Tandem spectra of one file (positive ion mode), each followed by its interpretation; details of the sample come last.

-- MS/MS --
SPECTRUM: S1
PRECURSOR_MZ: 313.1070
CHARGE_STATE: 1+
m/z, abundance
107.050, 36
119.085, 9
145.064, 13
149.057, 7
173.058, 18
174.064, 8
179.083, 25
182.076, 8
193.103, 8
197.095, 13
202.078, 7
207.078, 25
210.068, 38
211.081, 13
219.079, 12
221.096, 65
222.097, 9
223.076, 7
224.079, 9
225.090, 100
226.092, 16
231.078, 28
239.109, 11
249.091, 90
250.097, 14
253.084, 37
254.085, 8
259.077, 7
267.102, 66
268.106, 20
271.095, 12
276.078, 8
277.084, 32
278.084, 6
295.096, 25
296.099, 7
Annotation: Ion C18H17O5+, likely [M+H]+ of C18H16O5; structure open. It comes off at 220 s.
Assigned peaks: m/z 295.096 C18H15O4+ (H2O lost) | m/z 277.084 C18H13O3+ (2 H2O lost) | m/z 271.095 C16H15O4+ (C2H2O lost) | m/z 267.102 C17H15O3+ (CH2O2 lost) | m/z 253.084 C16H13O3+ (C2H4O2 lost) | m/z 249.091 C17H13O2+ (CH2O2 + H2O lost) | m/z 225.090 C15H13O2+ (C3H4O3 lost) | m/z 223.076 C15H11O2+ (C3H6O3 lost) | m/z 221.096 C16H13O+ (C2H4O4 lost) | m/z 219.079 C16H11O+ (C2H6O4 lost) | m/z 210.068 C14H10O2+• | m/z 197.095 C14H13O+ (C4H4O4 lost) | m/z 173.058 C11H9O2+ (C7H8O3 lost) | m/z 145.064 C10H9O+ (C8H8O4 lost) | m/z 119.085 C9H11+ (C9H6O5 lost)

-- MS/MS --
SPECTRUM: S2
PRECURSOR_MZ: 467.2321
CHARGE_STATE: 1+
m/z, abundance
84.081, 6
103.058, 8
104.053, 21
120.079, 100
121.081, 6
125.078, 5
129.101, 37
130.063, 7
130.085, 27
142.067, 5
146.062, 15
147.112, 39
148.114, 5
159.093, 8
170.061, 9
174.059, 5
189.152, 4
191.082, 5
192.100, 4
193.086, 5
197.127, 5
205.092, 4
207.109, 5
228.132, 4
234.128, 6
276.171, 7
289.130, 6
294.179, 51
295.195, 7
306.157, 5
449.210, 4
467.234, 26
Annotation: Ion C22H35N4O5S+, likely [M+H]+ of C22H34N4O5S; structure open. It comes off at 181 s.
Assigned peaks: m/z 467.234 precursor | m/z 295.195 C15H27N4S+ (C7H8O5 lost) | m/z 294.179 C15H24N3O3+ (C7H11NO2S lost) | m/z 276.171 C15H22N3O2+ (C7H13NO3S lost) | m/z 207.109 C6H15N4O4+ | m/z 205.092 C6H13N4O4+ | m/z 197.127 C10H17N2O2+ | m/z 193.086 C11H13O3+ | m/z 147.112 C6H15N2O2+ | m/z 146.062 C6H12NOS+ | m/z 142.067 C7H12NS+ | m/z 129.101 C6H13N2O+ | m/z 120.079 C8H10N+ | m/z 104.053 C4H10NS+ | m/z 103.058 C5H11S+ | m/z 84.081 C5H10N+
Structure candidates for C22H34N4O5S [M+H]+, most likely first: CSCCC(NC(C)=O)C(=O)NC(Cc1ccccc1)C(=O)NC(CCCCN)C(=O)O (in silico): 0.21 | not listed: 0.79

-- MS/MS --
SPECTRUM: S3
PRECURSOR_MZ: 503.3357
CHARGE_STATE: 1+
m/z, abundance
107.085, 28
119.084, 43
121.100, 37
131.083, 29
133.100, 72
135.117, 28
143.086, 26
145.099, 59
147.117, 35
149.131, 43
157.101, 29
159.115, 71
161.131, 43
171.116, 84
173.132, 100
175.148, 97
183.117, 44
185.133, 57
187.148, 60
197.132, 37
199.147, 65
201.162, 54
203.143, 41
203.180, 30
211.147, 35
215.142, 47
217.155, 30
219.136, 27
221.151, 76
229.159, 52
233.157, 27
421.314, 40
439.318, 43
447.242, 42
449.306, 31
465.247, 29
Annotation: Ion C30H47O6+, likely [M+H]+ of C30H46O6; structure open. It comes off at 298 s.
Assigned peaks: m/z 439.318 C29H43O3+ (CH2O2 + H2O lost) | m/z 215.142 C15H19O+ | m/z 211.147 C16H19+ | m/z 199.147 C15H19+ | m/z 197.132 C15H17+ | m/z 187.148 C14H19+ | m/z 185.133 C14H17+ | m/z 183.117 C14H15+ | m/z 175.148 C13H19+ | m/z 173.132 C13H17+ | m/z 171.116 C13H15+ | m/z 161.131 C12H17+ | m/z 159.115 C12H15+ | m/z 157.101 C12H13+ | m/z 147.117 C11H15+ | m/z 143.086 C11H11+ | m/z 135.117 C10H15+ | m/z 133.100 C10H13+ | m/z 121.100 C9H13+ | m/z 119.084 C9H11+ | m/z 107.085 C8H11+

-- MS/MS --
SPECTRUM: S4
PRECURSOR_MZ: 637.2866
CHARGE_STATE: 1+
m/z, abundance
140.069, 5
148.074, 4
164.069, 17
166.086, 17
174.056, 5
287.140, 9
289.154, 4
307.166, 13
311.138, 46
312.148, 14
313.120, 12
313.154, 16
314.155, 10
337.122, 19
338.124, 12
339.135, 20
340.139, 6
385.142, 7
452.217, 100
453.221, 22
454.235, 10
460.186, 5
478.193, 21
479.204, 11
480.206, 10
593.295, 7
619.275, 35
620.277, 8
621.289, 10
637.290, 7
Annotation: Ion C33H41N4O9+, likely [M+H]+ of C33H40N4O9; structure open. It comes off at 206 s.
Assigned peaks: m/z 637.290 precursor | m/z 619.275 C33H39N4O8+ (H2O lost) | m/z 593.295 C32H41N4O7+ (CO2 lost) | m/z 478.193 C23H30N2O9+• | m/z 460.186 C26H26N3O5+ (C7H15NO4 lost) | m/z 454.235 C30H32NO3+ (C3H9N3O6 lost) | m/z 452.217 C25H30N3O5+ (C8H11NO4 lost) | m/z 385.142 C25H21O4+ | m/z 339.135 C22H17N3O+• | m/z 338.124 C19H18N2O4+• | m/z 314.155 C10H24N3O8+ | m/z 313.154 C18H21N2O3+ | m/z 313.120 C20H15N3O+• | m/z 312.148 C21H18N3+ | m/z 311.138 C18H19N2O3+ | m/z 307.166 C19H21N3O+• | m/z 289.154 C16H21N2O3+ | m/z 166.086 C9H12NO2+ | m/z 164.069 C9H10NO2+
Structure candidates for C33H40N4O9 [M+H]+, most likely first: CC1=C(CCC(=O)O)C(=Cc2[nH]c(CC3NC(=O)C(C(O)CO)=C3C)c(C)c2CCC(=O)O)N=C1C=C1NC(=O)C(C)=C1CCO (in silico): 0.06 | Cc1c(C=O)[nH]c(Cc2[nH]c3c(c2C)C(=O)C(C(=O)O)C3c2[nH]c(CC3NC(=O)C(CO)C3C)c(C)c2CCC(=O)O)c1CCO (in silico): 0.04 | not listed: 0.90

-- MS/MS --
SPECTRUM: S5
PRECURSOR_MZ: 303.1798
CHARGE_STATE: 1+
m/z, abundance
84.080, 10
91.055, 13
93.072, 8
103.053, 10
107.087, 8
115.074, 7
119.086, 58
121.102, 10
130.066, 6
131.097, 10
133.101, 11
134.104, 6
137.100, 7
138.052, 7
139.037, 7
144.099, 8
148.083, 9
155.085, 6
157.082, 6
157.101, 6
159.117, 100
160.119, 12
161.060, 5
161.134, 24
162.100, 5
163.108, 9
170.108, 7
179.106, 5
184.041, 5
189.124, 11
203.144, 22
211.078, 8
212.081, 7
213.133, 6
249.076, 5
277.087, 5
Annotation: Composition C15H27O6+; not identified further. It comes off at 193 s.
Assigned peaks: m/z 161.060 C10H9O2+ (C5H18O4 lost) | m/z 159.117 C12H15+ (C3H12O6 lost) | m/z 157.101 C12H13+ (C3H14O6 lost) | m/z 155.085 C12H11+ (C3H16O6 lost) | m/z 133.101 C10H13+ (C5H14O6 lost) | m/z 121.102 C9H13+ (C6H14O6 lost) | m/z 119.086 C9H11+ (C6H16O6 lost) | m/z 115.074 C6H11O2+ (C9H16O4 lost) | m/z 103.053 C8H7+

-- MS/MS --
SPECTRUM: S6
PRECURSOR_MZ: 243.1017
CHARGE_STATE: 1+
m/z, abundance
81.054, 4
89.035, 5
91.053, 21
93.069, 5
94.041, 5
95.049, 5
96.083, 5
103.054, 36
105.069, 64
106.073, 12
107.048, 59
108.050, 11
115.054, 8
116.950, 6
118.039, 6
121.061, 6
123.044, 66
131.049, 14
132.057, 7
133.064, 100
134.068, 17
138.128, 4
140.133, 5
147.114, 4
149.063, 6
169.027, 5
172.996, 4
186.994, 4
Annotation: Tentative: Equol (C15H14O3, [M+H]+), Oc1ccc(C2COc3cc(O)ccc3C2)cc1, or a close isomer. It comes off at 262 s.
Assigned peaks: m/z 133.064 C9H9O+ (C6H6O2 lost) | m/z 131.049 C9H7O+ (C6H8O2 lost) | m/z 123.044 C7H7O2+ (C8H8O lost) | m/z 115.054 C9H7+ (C6H8O3 lost) | m/z 107.048 C7H7O+ (C8H8O2 lost) | m/z 105.069 C8H9+ (C7H6O3 lost) | m/z 103.054 C8H7+ (C7H8O3 lost) | m/z 91.053 C7H7+ (C8H8O3 lost)

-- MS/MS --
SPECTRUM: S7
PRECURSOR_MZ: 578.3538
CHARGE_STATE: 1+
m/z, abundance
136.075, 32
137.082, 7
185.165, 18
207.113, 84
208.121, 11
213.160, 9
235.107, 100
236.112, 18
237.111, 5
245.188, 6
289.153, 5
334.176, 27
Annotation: Ion C29H48N5O7+, likely [M+H]+ of C29H47N5O7; structure open. It comes off at 226 s.
Assigned peaks: m/z 289.153 C16H21N2O3+ | m/z 235.107 C12H15N2O3+ | m/z 213.160 C11H21N2O2+ | m/z 207.113 C11H15N2O2+ | m/z 185.165 C10H21N2O+ | m/z 137.082 C6H9N4+ | m/z 136.075 C8H10NO+

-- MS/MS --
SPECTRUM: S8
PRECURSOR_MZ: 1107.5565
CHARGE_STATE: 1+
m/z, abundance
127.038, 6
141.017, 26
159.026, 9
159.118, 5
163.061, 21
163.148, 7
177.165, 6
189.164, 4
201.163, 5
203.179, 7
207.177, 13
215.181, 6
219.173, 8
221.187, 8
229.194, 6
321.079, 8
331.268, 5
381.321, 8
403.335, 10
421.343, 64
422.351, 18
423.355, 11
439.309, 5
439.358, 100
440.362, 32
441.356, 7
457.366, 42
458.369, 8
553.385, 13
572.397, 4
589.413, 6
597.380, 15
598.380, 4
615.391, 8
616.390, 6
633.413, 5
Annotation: C53H86O24, [M+H]+: CC1(C)CC2C3=CCC4C5(C)CCC(OC6OC(C(=O)O)C(O)C(O)C6OC6OC(CO)C(O)C(O)C6O)C(C)(CO)C5CCC4(C)C3(C)CCC2(C)C(OC2OCC(O)C(OC3OC(CO)C(O)C(O)C3O)C2O)C1O or an isomer (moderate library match). It comes off at 243 s.
Assigned peaks: m/z 615.391 C29H59O13+ | m/z 457.366 C30H49O3+ | m/z 439.358 C30H47O2+ | m/z 403.335 C30H43+ | m/z 219.173 C15H23O+ | m/z 203.179 C15H23+ | m/z 201.163 C15H21+ | m/z 189.164 C14H21+ | m/z 163.148 C12H19+ | m/z 141.017 C6H5O4+

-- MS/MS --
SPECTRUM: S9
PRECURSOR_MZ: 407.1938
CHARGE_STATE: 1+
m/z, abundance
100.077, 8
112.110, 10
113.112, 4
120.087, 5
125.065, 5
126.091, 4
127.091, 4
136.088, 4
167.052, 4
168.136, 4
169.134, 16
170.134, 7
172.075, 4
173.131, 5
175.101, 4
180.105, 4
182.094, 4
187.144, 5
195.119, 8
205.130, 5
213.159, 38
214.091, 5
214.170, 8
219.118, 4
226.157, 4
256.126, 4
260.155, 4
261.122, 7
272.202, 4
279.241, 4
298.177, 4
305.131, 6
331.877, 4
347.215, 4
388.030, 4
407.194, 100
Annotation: Ion C22H28N2NaO4+, likely [M+Na]+ of C22H28N2O4; structure open. Another ion of the same compound would help confirm this. It comes off at 228 s.
Assigned peaks: m/z 407.194 precursor | m/z 298.177 C17H25NNaO2+ (C5H3NO2 lost) | m/z 261.122 C14H17N2O3+ (C8H11NaO lost) | m/z 260.155 C20H20+• | m/z 226.157 C16H20N+ (C6H8NNaO4 lost) | m/z 213.159 C11H21N2O2+ (C11H7NaO2 lost) | m/z 205.130 C10H18N2NaO+ | m/z 182.094 C11H13NNa+ | m/z 173.131 C13H17+ | m/z 172.075 C11H10NO+ | m/z 169.134 C9H17N2O+ | m/z 136.088 C9H12O+• | m/z 126.091 C7H12NO+

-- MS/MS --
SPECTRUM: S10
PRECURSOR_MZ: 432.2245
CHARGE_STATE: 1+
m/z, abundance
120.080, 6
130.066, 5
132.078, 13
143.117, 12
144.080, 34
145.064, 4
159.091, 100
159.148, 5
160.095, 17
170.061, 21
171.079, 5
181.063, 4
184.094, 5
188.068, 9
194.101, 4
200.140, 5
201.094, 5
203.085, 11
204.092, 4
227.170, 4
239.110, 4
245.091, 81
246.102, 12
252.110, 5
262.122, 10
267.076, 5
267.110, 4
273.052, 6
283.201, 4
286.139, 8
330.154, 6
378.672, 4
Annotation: Ion C21H30N5O5+, likely [M+H]+ of C21H29N5O5; structure open. It comes off at 194 s.
Assigned peaks: m/z 330.154 C16H20N5O3+ (C5H10O2 lost) | m/z 286.139 C12H20N3O5+ (C9H10N2 lost) | m/z 283.201 C15H27N2O3+ (C6H3N3O2 lost) | m/z 262.122 C18H16NO+ (C3H14N4O4 lost) | m/z 245.091 C13H13N2O3+ (C8H17N3O2 lost) | m/z 203.085 C16H11+ | m/z 194.101 C7H16NO5+ | m/z 171.079 C12H11O+ | m/z 159.148 C8H19N2O+ | m/z 159.091 C10H11N2+ | m/z 145.064 C10H9O+ | m/z 144.080 C10H10N+ | m/z 143.117 C7H15N2O+ | m/z 120.080 C8H10N+

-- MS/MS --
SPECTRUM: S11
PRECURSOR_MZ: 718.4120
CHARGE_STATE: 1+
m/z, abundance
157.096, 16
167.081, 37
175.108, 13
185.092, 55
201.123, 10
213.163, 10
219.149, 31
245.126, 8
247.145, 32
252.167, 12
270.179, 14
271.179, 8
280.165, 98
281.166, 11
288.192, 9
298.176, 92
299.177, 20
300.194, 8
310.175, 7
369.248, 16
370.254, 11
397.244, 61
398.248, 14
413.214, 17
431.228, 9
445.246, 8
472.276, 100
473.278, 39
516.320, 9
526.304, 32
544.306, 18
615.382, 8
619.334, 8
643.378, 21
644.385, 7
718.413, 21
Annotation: Ion C35H56N7O9+, likely [M+H]+ of C35H55N7O9; structure open. Likely class: Polypeptides. It comes off at 218 s.
Assigned peaks: m/z 718.413 precursor | m/z 643.378 C33H51N6O7+ (C2H5NO2 lost) | m/z 526.304 C33H40N3O3+ (C2H16N4O6 lost) | m/z 516.320 C32H42N3O3+ | m/z 472.276 C21H38N5O7+ | m/z 300.194 C19H26NO2+ | m/z 280.165 C14H22N3O3+ | m/z 271.179 C17H23N2O+ | m/z 270.179 C11H22N6O2+• | m/z 219.149 C13H19N2O+ | m/z 213.163 C16H21+ | m/z 201.123 C9H17N2O3+ | m/z 185.092 C8H13N2O3+ | m/z 175.108 C7H15N2O3+ | m/z 167.081 C8H11N2O2+ | m/z 157.096 C7H13N2O2+
Structure candidates for C35H55N7O9 [M+H]+, most likely first: CC(C)CC(NC(=O)C(CO)NC(=O)C1CCCN1C(=O)C(Cc1ccccc1)NC(=O)C(N)C(C)C)C(=O)NC(C(=O)NCC(=O)O)C(C)C (in silico): 0.14 | not listed: 0.86

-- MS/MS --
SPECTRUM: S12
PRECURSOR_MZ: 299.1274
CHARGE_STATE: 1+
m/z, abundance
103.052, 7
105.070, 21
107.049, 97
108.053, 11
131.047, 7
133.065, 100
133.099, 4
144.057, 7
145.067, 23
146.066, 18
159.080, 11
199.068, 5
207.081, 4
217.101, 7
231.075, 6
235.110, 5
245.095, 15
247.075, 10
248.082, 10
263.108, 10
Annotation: Formula C18H18O4, ion [M+H]+. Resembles Enterolactone (O=C1OCC(Cc2cccc(O)c2)C1Cc1cccc(O)c1) but not peak for peak; possibly an isomer. It comes off at 267 s.
Assigned peaks: m/z 248.082 C17H12O2+• | m/z 245.095 C18H13O+ (3 H2O lost) | m/z 217.101 C17H13+ (CH6O4 lost) | m/z 159.080 C11H11O+ (C7H8O3 lost) | m/z 133.065 C9H9O+ (C9H10O3 lost) | m/z 107.049 C7H7O+ (C11H12O3 lost) | m/z 105.070 C8H9+ (C10H10O4 lost)

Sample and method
Species: Mus musculus
Mass spectrometer: impact
Method: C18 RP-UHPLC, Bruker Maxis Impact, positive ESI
Health: healthy
Extract: methanol-water (1:1)
Material: caecum tissue
Data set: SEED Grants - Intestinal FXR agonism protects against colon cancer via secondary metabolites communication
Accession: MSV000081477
